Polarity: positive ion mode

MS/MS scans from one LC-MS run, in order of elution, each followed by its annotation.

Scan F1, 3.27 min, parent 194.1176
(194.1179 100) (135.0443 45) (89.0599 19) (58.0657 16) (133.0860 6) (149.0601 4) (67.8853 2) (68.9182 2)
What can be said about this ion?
Composition C11H16NO2+; not identified further. (p = 1.00).
Ranked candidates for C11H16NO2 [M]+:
  32% (4-carboxyphenyl)methyl-trimethylazanium, C[N+](C)(C)Cc1ccc(C(=O)O)cc1
  68% none of these
Annotated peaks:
  m/z 58.0657 C3H8N+
  m/z 135.0443 C8H7O2+ (C3H9N lost)
  m/z 149.0601 C9H9O2+ (C2H7N lost)
  m/z 194.1179 C11H16NO2+ (precursor)

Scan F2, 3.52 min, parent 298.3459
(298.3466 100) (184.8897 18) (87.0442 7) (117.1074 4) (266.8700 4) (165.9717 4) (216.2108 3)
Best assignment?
Not annotated.

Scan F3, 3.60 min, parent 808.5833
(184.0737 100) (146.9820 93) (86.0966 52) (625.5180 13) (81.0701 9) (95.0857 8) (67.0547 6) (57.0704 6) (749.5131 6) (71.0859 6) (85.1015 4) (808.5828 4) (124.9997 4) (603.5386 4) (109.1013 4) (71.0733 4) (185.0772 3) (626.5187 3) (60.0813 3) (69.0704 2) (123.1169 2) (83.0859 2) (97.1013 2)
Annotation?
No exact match. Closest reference: PC 34:1 ([M+Na]+ 782.5670), shifted by +26.0157 (+C2H2). Formula C44H84NO8P, [M+Na]+. The formula is firmer than the structure.
Annotated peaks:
  m/z 71.0859 C5H11+
  m/z 81.0701 C6H9+
  m/z 83.0859 C6H11+
  m/z 86.0966 C5H12N+
  m/z 95.0857 C7H11+
  m/z 97.1013 C7H13+
  m/z 109.1013 C8H13+
  m/z 123.1169 C9H15+
  m/z 146.9820 C2H5NaO4P+
  m/z 749.5131 C41H75NaO8P+ (C3H9N lost)
  m/z 808.5828 C44H84NNaO8P+ (precursor)

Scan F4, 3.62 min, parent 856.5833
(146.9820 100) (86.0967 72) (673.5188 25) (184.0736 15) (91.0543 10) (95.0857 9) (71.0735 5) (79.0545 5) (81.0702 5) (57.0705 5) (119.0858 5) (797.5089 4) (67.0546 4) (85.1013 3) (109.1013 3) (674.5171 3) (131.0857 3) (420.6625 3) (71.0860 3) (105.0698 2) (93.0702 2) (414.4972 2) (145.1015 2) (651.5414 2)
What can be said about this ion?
Lipid PC 40:6 (C48H84NO8P, [M+Na]+); chains and positions are not fixed. (p = 0.92).
Annotated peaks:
  m/z 57.0705 C4H9+
  m/z 79.0545 C6H7+
  m/z 81.0702 C6H9+
  m/z 86.0967 C5H12N+
  m/z 91.0543 C7H7+
  m/z 95.0857 C7H11+
  m/z 119.0858 C9H11+
  m/z 146.9820 C2H5NaO4P+
  m/z 797.5089 C45H75NaO8P+ (C3H9N lost)

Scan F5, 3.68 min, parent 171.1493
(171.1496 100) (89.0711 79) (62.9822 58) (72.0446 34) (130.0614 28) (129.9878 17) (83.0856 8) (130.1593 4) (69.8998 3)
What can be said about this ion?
Ion C9H19N2O+, likely [M+H]+ of C9H18N2O; structure open. (p = 0.96).
Ranked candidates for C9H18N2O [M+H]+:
  26% 3-Cyclohexyl-1,1-dimethylurea, CN(C)C(=O)NC1CCCCC1
  74% none of these
Annotated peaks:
  m/z 72.0446 C3H6NO+ (C6H13N lost)
  m/z 83.0856 C6H11+ (C3H8N2O lost)
  m/z 89.0711 C3H9N2O+ (C6H10 lost)
  m/z 171.1496 C9H19N2O+ (precursor)

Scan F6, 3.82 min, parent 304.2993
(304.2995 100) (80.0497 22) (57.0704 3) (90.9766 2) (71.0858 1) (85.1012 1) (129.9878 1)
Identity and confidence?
Cetylpyridinium, CCCCCCCCCCCCCCCC[n+]1ccccc1 or a close isomer (C21H38N, [M]+). (p = 0.93).
Ranked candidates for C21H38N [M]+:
  93% Cetylpyridinium, CCCCCCCCCCCCCCCC[n+]1ccccc1
  7% none of these
Annotated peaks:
  m/z 57.0704 C4H9+
  m/z 71.0858 C5H11+
  m/z 80.0497 C5H6N+
  m/z 304.2995 C21H38N+ (precursor)

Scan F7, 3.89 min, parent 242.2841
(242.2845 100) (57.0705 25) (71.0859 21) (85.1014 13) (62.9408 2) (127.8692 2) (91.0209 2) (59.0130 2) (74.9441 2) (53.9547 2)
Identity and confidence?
Composition C16H36N+; not identified further. (p = 1.00).
Annotated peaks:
  m/z 57.0705 C4H9+
  m/z 71.0859 C5H11+
  m/z 85.1014 C6H13+
  m/z 242.2845 C16H36N+ (precursor)

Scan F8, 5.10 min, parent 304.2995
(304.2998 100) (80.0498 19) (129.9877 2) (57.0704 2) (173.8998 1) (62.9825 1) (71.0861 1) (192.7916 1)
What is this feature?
Cetylpyridinium, CCCCCCCCCCCCCCCC[n+]1ccccc1 or a close isomer (C21H38N, [M]+). (p = 0.90).
Ranked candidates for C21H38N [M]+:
  90% Cetylpyridinium, CCCCCCCCCCCCCCCC[n+]1ccccc1
  10% none of these
Annotated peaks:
  m/z 57.0704 C4H9+
  m/z 71.0861 C5H11+
  m/z 80.0498 C5H6N+
  m/z 304.2998 C21H38N+ (precursor)

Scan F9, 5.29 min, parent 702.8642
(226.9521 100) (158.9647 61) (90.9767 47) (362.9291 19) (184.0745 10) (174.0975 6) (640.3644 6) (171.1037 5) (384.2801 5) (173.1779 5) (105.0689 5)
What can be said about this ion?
Not annotated.

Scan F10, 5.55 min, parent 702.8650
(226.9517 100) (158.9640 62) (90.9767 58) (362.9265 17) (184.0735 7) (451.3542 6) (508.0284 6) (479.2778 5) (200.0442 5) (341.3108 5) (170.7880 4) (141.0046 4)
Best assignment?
Unassigned.

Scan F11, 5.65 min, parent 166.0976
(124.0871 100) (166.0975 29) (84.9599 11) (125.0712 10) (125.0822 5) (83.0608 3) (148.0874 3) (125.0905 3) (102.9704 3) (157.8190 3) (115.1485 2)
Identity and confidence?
Ion C8H12N3O+, likely [M+H]+ of C8H11N3O; structure open. Class: Organonitrogen compounds. (p = 0.98).
Ranked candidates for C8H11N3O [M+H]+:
  5% N-(4,6-dimethylpyrimidin-2-yl)acetamide, CC(=O)Nc1nc(C)cc(C)n1
  5% N-(2,5-dimethylpyrimidin-4-yl)acetamide, CC(=O)Nc1nc(C)ncc1C (in silico)
  90% none of these
Annotated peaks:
  m/z 124.0871 C6H10N3+ (C2H2O lost)
  m/z 125.0712 C6H9N2O+ (C2H3N lost)
  m/z 166.0975 C8H12N3O+ (precursor)

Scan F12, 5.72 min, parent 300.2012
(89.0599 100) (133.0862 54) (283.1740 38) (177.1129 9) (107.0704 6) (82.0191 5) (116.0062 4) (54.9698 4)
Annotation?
C12H26O7, seen as [M+NH4]+; assigned to Hexaethylene glycol, OCCOCCOCCOCCOCCOCCO. Class: Organooxygen compounds. (p = 0.94).
Ranked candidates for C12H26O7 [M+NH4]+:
  94% Hexaethylene glycol, OCCOCCOCCOCCOCCOCCO
  6% none of these
Annotated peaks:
  m/z 89.0599 C4H9O2+ (piece *CCOCCO)
  m/z 107.0704 C4H11O3+ (piece *OCCOCCO)
  m/z 133.0862 C6H13O3+ (piece *CCOCCOCCO)
  m/z 283.1740 C12H27O7+ (NH3 lost)

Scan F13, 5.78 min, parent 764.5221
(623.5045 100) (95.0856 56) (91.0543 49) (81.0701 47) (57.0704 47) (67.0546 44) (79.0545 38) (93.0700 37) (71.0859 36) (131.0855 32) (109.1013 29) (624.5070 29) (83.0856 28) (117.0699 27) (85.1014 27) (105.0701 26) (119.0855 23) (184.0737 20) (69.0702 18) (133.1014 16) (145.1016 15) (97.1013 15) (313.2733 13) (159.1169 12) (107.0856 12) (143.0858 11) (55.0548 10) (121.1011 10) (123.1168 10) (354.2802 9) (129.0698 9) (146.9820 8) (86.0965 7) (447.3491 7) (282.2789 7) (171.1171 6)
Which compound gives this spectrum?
Composition C43H75NO8P+; not identified further. (p = 1.00).
Annotated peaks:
  m/z 55.0548 C4H7+
  m/z 57.0704 C4H9+
  m/z 67.0546 C5H7+
  m/z 69.0702 C5H9+
  m/z 71.0859 C5H11+
  m/z 79.0545 C6H7+
  m/z 81.0701 C6H9+
  m/z 83.0856 C6H11+
  m/z 85.1014 C6H13+
  m/z 86.0965 C5H12N+
  m/z 91.0543 C7H7+
  m/z 93.0700 C7H9+
  m/z 95.0856 C7H11+
  m/z 97.1013 C7H13+
  m/z 105.0701 C8H9+
  m/z 107.0856 C8H11+
  m/z 109.1013 C8H13+
  m/z 117.0699 C9H9+
  m/z 119.0855 C9H11+
  m/z 121.1011 C9H13+
  m/z 123.1168 C9H15+
  m/z 129.0698 C10H9+
  m/z 131.0855 C10H11+
  m/z 133.1014 C10H13+
  m/z 143.0858 C11H11+
  m/z 145.1016 C11H13+
  m/z 159.1169 C12H15+
  m/z 171.1171 C13H15+
  m/z 184.0737 C5H15NO4P+
  m/z 282.2789 C18H36NO+
  m/z 313.2733 C19H37O3+
  m/z 354.2802 C24H36NO+
  m/z 447.3491 C28H47O4+
  m/z 623.5045 C41H67O4+

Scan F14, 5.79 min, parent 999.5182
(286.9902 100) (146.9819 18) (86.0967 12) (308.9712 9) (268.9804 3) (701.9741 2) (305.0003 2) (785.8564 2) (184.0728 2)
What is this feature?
Unassigned.

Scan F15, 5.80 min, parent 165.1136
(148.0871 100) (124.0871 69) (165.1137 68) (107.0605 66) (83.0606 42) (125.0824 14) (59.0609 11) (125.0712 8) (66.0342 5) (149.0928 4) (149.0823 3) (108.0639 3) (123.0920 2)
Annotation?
Composition C8H13N4+; not identified further. (p = 1.00).
Annotated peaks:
  m/z 59.0609 C2H7N2+
  m/z 66.0342 C4H4N+ (C4H9N3 lost)
  m/z 83.0606 C4H7N2+ (C4H6N2 lost)
  m/z 107.0605 C6H7N2+ (C2H6N2 lost)
  m/z 124.0871 C6H10N3+ (C2H3N lost)
  m/z 125.0824 C5H9N4+ (C3H4 lost)
  m/z 148.0871 C8H10N3+ (NH3 lost)
  m/z 165.1137 C8H13N4+ (precursor)

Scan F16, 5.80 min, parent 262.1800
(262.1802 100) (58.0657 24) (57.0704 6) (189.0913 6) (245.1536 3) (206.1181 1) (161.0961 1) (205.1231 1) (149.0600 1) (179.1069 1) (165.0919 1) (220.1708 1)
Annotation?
Composition C16H24NO2+; not identified further. (p = 1.00).
Annotated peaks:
  m/z 57.0704 C4H9+
  m/z 58.0657 C3H8N+
  m/z 161.0961 C11H13O+
  m/z 189.0913 C12H13O2+ (C4H11N lost)
  m/z 206.1181 C12H16NO2+ (C4H8 lost)
  m/z 245.1536 C16H21O2+ (NH3 lost)
  m/z 262.1802 C16H24NO2+ (precursor)
